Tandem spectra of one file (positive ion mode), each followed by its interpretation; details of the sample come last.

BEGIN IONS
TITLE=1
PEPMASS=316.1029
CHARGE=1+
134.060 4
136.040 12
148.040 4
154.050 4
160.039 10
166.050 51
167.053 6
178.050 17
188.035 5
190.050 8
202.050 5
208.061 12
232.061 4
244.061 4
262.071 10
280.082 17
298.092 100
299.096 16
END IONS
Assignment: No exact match. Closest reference: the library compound, O=C(O)c1ccc(O)c(NCC(O)C(O)C(O)CO)c1 ([M+H]+ 288.1078), shifted by +27.9949 (+CO). Ion C13H18NO8+, neutral C13H17NO8. Treat the relationship as a lead only. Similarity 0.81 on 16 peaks. RT 0.3 min.
Peaks:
  298.092 C13H16NO7+ (loss of H2O)
  280.082 C13H14NO6+ (loss of 2 H2O)
  262.071 C13H12NO5+ (loss of 3 H2O)
  244.061 C13H10NO4+ (loss of H8O4)
  232.061 C12H10NO4+ (loss of CH8O4)
  208.061 C10H10NO4+
  202.050 C11H8NO3+
  190.050 C10H8NO3+
  178.050 C9H8NO3+
  166.050 C8H8NO3+
  154.050 C7H8NO3+
  148.040 C8H6NO2+
  136.040 C7H6NO2+

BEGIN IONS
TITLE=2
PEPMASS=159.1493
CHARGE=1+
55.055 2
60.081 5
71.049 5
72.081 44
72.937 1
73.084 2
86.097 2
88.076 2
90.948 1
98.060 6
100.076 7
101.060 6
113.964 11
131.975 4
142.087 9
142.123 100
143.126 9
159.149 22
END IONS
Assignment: C8H19N2O+; most likely C8H18N2O as [M+H]+. No structure assigned. Likely class: Carboximidic acids and derivatives. Confidence 0.97. RT 0.4 min.
Peaks:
  159.149 C8H19N2O+ precursor
  142.123 C8H16NO+ (loss of NH3)
  100.076 C5H10NO+ (loss of C3H9N)
  72.081 C4H10N+ (loss of C4H9NO)
  71.049 C4H7O+ (loss of C4H12N2)
  60.081 C3H10N+ (loss of C5H9NO)
Ranked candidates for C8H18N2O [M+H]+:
  CCC=C(O)NCCCCN (in silico) (12%)
  something else (88%)

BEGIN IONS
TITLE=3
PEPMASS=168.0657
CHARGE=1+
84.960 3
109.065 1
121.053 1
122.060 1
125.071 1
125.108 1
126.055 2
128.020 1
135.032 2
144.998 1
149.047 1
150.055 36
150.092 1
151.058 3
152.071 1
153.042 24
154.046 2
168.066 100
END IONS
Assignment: C8H10NO3+; most likely C8H9NO3 as [M+H]+. No structure assigned. Confidence 0.85. RT 0.4 min.
Peaks:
  168.066 C8H10NO3+ precursor
  153.042 C7H7NO3+•
  150.055 C8H8NO2+ (loss of H2O)
  126.055 C6H8NO2+ (loss of C2H2O)
  122.060 C7H8NO+ (loss of CH2O2)
Ranked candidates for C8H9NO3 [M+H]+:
  4-hydroxy-3-(methylamino)benzoic acid, CNc1cc(C(=O)O)ccc1O (15%)
  something else (85%)

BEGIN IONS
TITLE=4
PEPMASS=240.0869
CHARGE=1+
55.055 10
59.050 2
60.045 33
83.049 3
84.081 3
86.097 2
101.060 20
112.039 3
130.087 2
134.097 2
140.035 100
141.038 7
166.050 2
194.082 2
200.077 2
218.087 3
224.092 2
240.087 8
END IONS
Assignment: C11H14NO5+; most likely C11H13NO5 as [M+H]+. No structure assigned. Confidence 0.82. RT 0.4 min.
Peaks:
  240.087 C11H14NO5+ precursor
  140.035 C6H6NO3+
  101.060 C5H9O2+
  60.045 C2H6NO+
  55.055 C4H7+

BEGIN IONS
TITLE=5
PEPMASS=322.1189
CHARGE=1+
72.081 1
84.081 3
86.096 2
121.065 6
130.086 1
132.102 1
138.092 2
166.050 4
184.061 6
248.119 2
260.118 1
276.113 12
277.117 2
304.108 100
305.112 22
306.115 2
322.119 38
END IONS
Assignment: C18H16N3O3+; most likely C18H15N3O3 as [M+H]+. No structure assigned. Confidence 0.89. RT 0.4 min.
Peaks:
  322.119 C18H16N3O3+ precursor
  304.108 C18H14N3O2+ (loss of H2O)
  276.113 C17H14N3O+ (loss of CH2O2)
  121.065 C8H9O+

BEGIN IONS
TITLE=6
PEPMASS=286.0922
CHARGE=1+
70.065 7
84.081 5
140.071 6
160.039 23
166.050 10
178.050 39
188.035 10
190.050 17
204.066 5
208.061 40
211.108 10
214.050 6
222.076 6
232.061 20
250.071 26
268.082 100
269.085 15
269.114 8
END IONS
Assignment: C12H16NO7+; most likely C12H15NO7 as [M+H]+. No structure assigned. Confidence 0.98. RT 0.4 min.
Peaks:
  268.082 C12H14NO6+ (loss of H2O)
  250.071 C12H12NO5+ (loss of 2 H2O)
  232.061 C12H10NO4+ (loss of 3 H2O)
  222.076 C11H12NO4+ (loss of CH2O2 + H2O)
  214.050 C12H8NO3+ (loss of H8O4)
  208.061 C10H10NO4+ (loss of C2H6O3)
  204.066 C11H10NO3+ (loss of CH6O4)
  190.050 C10H8NO3+ (loss of C2H8O4)
  188.035 C10H6NO3+ (loss of C2H10O4)
  178.050 C9H8NO3+
  166.050 C8H8NO3+
  160.039 C9H6NO2+
  140.071 C7H10NO2+
  84.081 C5H10N+
  70.065 C4H8N+

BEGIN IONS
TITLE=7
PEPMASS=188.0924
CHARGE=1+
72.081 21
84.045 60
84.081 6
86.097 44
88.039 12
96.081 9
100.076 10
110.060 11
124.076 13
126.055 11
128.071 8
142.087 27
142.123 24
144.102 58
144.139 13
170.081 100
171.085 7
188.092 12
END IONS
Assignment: The ion is C8H14NO4+. Likely class: Carboxylic acids and derivatives. Confidence 0.98. RT 0.4 min.
Peaks:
  188.092 C8H14NO4+ precursor
  170.081 C8H12NO3+ (loss of H2O)
  144.102 C7H14NO2+ (loss of CO2)
  142.087 C7H12NO2+ (loss of CH2O2)
  128.071 C6H10NO2+ (loss of C2H4O2)
  126.055 C6H8NO2+ (loss of C2H6O2)
  124.076 C7H10NO+ (loss of CH2O2 + H2O)
  110.060 C6H8NO+ (loss of C2H6O3)
  100.076 C5H10NO+ (loss of C3H4O3)
  96.081 C6H10N+ (loss of C2H4O4)
  88.039 C3H6NO2+
  86.097 C5H12N+
  84.081 C5H10N+
  84.045 C4H6NO+
  72.081 C4H10N+

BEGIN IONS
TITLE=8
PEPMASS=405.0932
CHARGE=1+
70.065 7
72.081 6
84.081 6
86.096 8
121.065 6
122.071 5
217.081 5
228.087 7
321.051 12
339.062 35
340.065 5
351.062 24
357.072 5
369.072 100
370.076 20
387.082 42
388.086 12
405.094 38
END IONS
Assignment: Formula C18H16N2O9 ([M+H]+), rings plus double bonds: 12. No structure assigned. RT 0.4 min.
Peaks:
  405.094 C18H17N2O9+ precursor
  387.082 C18H15N2O8+ (loss of H2O)
  369.072 C18H13N2O7+ (loss of 2 H2O)
  357.072 C17H13N2O7+ (loss of CH4O2)
  351.062 C18H11N2O6+ (loss of 3 H2O)
  339.062 C17H11N2O6+ (loss of CH6O3)
  321.051 C17H9N2O5+ (loss of CH8O4)
  121.065 C8H9O+
  84.081 C5H10N+
  72.081 C4H10N+
  70.065 C4H8N+

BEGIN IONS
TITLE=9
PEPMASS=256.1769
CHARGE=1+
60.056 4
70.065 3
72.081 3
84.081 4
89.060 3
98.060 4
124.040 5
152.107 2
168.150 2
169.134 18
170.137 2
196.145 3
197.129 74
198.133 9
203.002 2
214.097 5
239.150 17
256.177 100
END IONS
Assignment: C11H22N5O2+; most likely C11H21N5O2 as [M+H]+. No structure assigned. Likely class: Carboxylic acids and derivatives. Confidence 0.96. RT 0.4 min.
Peaks:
  256.177 C11H22N5O2+ precursor
  239.150 C11H19N4O2+ (loss of NH3)
  197.129 C10H17N2O2+ (loss of CH5N3)
  169.134 C9H17N2O+ (loss of C2H5N3O)
  124.040 C6H6NO2+
  98.060 C5H8NO+
  84.081 C5H10N+
  70.065 C4H8N+
Ranked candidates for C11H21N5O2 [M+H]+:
  CC(C)C1NC(=O)C(CCCNC(=N)N)NC1=O (in silico) (18%)
  something else (82%)

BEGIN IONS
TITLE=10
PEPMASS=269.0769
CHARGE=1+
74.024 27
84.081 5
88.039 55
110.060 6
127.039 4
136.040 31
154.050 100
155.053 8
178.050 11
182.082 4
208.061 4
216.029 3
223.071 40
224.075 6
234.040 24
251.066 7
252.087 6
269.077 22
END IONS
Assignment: C11H13N2O6+; most likely C11H12N2O6 as [M+H]+. No structure assigned. Likely class: Carboxylic acids and derivatives. Confidence 1.00. RT 0.4 min.
Peaks:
  269.077 C11H13N2O6+ precursor
  251.066 C11H11N2O5+ (loss of H2O)
  234.040 C11H8NO5+ (loss of H2O + NH3)
  223.071 C10H11N2O4+ (loss of CH2O2)
  208.061 C10H10NO4+ (loss of CH3NO2)
  178.050 C9H8NO3+ (loss of C2H5NO3)
  154.050 C7H8NO3+
  136.040 C7H6NO2+
  127.039 C6H7O3+
  110.060 C6H8NO+
  88.039 C3H6NO2+
  84.081 C5H10N+
  74.024 C2H4NO2+
Ranked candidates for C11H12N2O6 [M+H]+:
  3-[(2-amino-3-carboxypropanoyl)amino]-4-hydroxybenzoic acid, NC(CC(=O)O)C(=O)Nc1cc(C(=O)O)ccc1O (8%)
  NC(CC(=O)O)C(=O)Nc1ccc(O)c(C(=O)O)c1 (4%)
  NC(CC(=O)Nc1ccc(O)c(C(=O)O)c1)C(=O)O (in silico) (3%)
  something else (85%)

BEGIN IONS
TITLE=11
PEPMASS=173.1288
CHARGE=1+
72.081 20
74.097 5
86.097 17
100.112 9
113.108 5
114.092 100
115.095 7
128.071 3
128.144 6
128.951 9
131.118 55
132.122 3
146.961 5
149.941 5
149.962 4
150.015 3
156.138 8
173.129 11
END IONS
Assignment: Level 2: N-(4-acetamidobutyl)acetamide | C8H16N2O2 | [M+H]+ | CC(=O)NCCCCNC(C)=O. Belongs to Organic acids and derivatives > Carboxylic acids and derivatives. RT 0.5 min.
Peaks:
  173.129 C8H17N2O2+ precursor
  131.118 C6H15N2O+ (loss of C2H2O)
  128.071 C6H10NO2+ (loss of C2H7N)
  114.092 C6H12NO+ (piece *CCCCNC(C)=O)
  113.108 C6H13N2+ (loss of C2H4O2)
  86.097 C5H12N+ (loss of C3H5NO2)
  72.081 C4H10N+

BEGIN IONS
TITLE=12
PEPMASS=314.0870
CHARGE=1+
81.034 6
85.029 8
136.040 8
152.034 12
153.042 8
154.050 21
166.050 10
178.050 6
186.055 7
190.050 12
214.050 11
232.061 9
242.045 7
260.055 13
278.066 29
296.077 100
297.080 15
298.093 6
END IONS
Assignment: The ion is C13H16NO8+. Likely class: Benzene and substituted derivatives. Confidence 1.00. RT 0.5 min.
Peaks:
  296.077 C13H14NO7+ (loss of H2O)
  278.066 C13H12NO6+ (loss of 2 H2O)
  260.055 C13H10NO5+ (loss of 3 H2O)
  242.045 C13H8NO4+ (loss of H8O4)
  232.061 C12H10NO4+ (loss of CH6O4)
  214.050 C12H8NO3+
  190.050 C10H8NO3+
  186.055 C11H8NO2+
  178.050 C9H8NO3+
  166.050 C8H8NO3+
  154.050 C7H8NO3+
  152.034 C7H6NO3+
  136.040 C7H6NO2+
  85.029 C4H5O2+
  81.034 C5H5O+

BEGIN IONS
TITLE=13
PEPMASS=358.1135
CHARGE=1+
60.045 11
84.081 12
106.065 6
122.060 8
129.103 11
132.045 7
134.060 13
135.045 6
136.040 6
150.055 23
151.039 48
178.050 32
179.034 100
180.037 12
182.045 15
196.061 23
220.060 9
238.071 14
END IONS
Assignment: The ion is C15H20NO9+. Confidence 0.96. RT 0.5 min.
Peaks:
  238.071 C11H12NO5+
  220.060 C11H10NO4+
  196.061 C9H10NO4+
  182.045 C8H8NO4+
  179.034 C9H7O4+
  178.050 C9H8NO3+
  151.039 C8H7O3+
  150.055 C8H8NO2+
  136.040 C7H6NO2+
  135.045 C8H7O2+
  134.060 C8H8NO+
  132.045 C8H6NO+
  122.060 C7H8NO+
  106.065 C7H8N+
  84.081 C5H10N+
  60.045 C2H6NO+

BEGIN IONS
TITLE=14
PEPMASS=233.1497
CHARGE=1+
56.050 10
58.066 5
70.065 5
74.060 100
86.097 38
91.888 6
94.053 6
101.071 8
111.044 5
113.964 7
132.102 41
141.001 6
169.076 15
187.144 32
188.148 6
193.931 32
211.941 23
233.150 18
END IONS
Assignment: C10H21N2O4+; most likely C10H20N2O4 as [M+H]+. No structure assigned. Confidence 0.96. RT 0.6 min.
Peaks:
  233.150 C10H21N2O4+ precursor
  187.144 C9H19N2O2+ (loss of CH2O2)
  132.102 C6H14NO2+
  111.044 C6H7O2+
  101.071 C4H9N2O+
  86.097 C5H12N+
  74.060 C3H8NO+
  70.065 C4H8N+
  58.066 C3H8N+
  56.050 C3H6N+

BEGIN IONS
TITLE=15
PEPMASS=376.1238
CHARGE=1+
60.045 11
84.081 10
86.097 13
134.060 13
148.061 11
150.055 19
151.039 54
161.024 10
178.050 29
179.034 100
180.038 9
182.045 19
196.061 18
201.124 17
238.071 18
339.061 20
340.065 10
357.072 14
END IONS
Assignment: The ion is C15H22NO10+. Confidence 1.00. RT 0.6 min.
Peaks:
  238.071 C11H12NO5+
  196.061 C9H10NO4+
  182.045 C8H8NO4+
  179.034 C9H7O4+
  178.050 C9H8NO3+
  161.024 C9H5O3+
  151.039 C8H7O3+
  150.055 C8H8NO2+
  148.061 C5H10NO4+
  134.060 C8H8NO+
  86.097 C5H12N+
  84.081 C5H10N+
  60.045 C2H6NO+

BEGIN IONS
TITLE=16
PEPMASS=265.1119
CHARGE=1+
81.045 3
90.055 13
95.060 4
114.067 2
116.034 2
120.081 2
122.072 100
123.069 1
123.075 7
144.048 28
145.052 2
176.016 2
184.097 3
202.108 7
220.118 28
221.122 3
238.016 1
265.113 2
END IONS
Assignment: The ion is C12H17N4OS+. Confidence 1.00. RT 0.6 min.
Peaks:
  265.113 C12H17N4OS+ precursor
  144.048 C6H10NOS+
  122.072 C6H8N3+

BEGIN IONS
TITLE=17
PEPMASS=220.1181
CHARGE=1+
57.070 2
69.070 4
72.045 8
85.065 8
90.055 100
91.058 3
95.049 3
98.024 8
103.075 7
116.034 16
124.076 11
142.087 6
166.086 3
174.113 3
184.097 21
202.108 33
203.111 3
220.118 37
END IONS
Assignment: Putatively pantothenic acid (C9H17NO5, [M+H]+): CC(C)(CO)C(O)C(=O)NCCC(=O)O. RT 0.6 min.
Peaks:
  220.118 C9H18NO5+ precursor
  202.108 C9H16NO4+ (loss of H2O)
  184.097 C9H14NO3+ (loss of 2 H2O)
  174.113 C8H16NO3+ (loss of CH2O2)
  166.086 C9H12NO2+ (loss of 3 H2O)
  142.087 C7H12NO2+ (loss of C2H6O3)
  124.076 C7H10NO+ (loss of C2H8O4)
  116.034 C4H6NO3+ (piece *C(=O)NCCC(=O)O)
  103.075 C5H11O2+ (piece *C(O)C(C)(C)CO)
  98.024 C4H4NO2+
  95.049 C6H7O+
  90.055 C3H8NO2+
  85.065 C5H9O+
  72.045 C3H6NO+
  69.070 C5H9+
  57.070 C4H9+

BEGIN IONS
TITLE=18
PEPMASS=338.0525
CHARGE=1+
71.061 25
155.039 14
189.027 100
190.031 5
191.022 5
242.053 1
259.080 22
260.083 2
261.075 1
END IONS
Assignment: [M+H]+ of C8H15N7O2S3: famotidine, NC(N)=Nc1nc(CSCCC(N)=NS(N)(=O)=O)cs1. Likely class: Azoles. Confidence 0.95. RT 0.6 min.
Peaks:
  259.080 C8H15N6S2+ (piece *N=C(N)CCSCc1csc(N=C(N)N)n1)
  189.027 C5H9N4S2+ (piece *SCc1csc(N=C(N)N)n1)
  155.039 C5H7N4S+ (piece *Cc1csc(N=C(N)N)n1)
  71.061 C3H7N2+
Ranked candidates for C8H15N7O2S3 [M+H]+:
  famotidine, NC(N)=Nc1nc(CSCCC(N)=NS(N)(=O)=O)cs1 (95%)
  something else (5%)

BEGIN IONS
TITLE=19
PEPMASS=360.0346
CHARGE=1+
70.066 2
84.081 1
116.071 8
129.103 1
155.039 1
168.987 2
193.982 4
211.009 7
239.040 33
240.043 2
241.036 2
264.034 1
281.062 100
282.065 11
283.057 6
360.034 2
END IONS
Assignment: Level 2: famotidine | C8H15N7O2S3 | [M+Na]+ | N=C(N)Nc1nc(CSCCC(=N)NS(N)(=O)=O)cs1. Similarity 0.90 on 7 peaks. RT 0.6 min.
Peaks:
  360.034 C8H15N7NaO2S3+ precursor
  281.062 C8H14N6NaS2+ (loss of HNO2S)
  239.040 C7H12N4NaS2+
  211.009 C5H8N4NaS2+
  193.982 C5H5N3NaS2+
  168.987 C4H6N2NaS2+
  155.039 C5H7N4S+ (piece *Cc1csc(NC(=N)N)n1)

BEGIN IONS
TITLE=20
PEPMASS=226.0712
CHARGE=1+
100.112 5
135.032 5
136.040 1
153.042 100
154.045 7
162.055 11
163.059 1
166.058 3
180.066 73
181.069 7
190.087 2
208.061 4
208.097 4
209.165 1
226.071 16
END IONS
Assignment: C10H12NO5+; most likely C10H11NO5 as [M+H]+. No structure assigned. Likely class: Carboxylic acids and derivatives. Confidence 1.00. RT 0.6 min.
Peaks:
  226.071 C10H12NO5+ precursor
  208.061 C10H10NO4+ (loss of H2O)
  180.066 C9H10NO3+ (loss of CH2O2)
  162.055 C9H8NO2+ (loss of CH2O2 + H2O)
  153.042 C7H7NO3+•
Ranked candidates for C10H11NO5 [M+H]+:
  CC(Nc1cc(C(=O)O)ccc1O)C(=O)O (30%)
  something else (70%)

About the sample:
Sample origin: Homo sapiens
Instrument: Q Exactive
Preparation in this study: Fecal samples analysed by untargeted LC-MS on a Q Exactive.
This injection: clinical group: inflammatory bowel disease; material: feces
Title: IBD Stool Samples Metabolomics
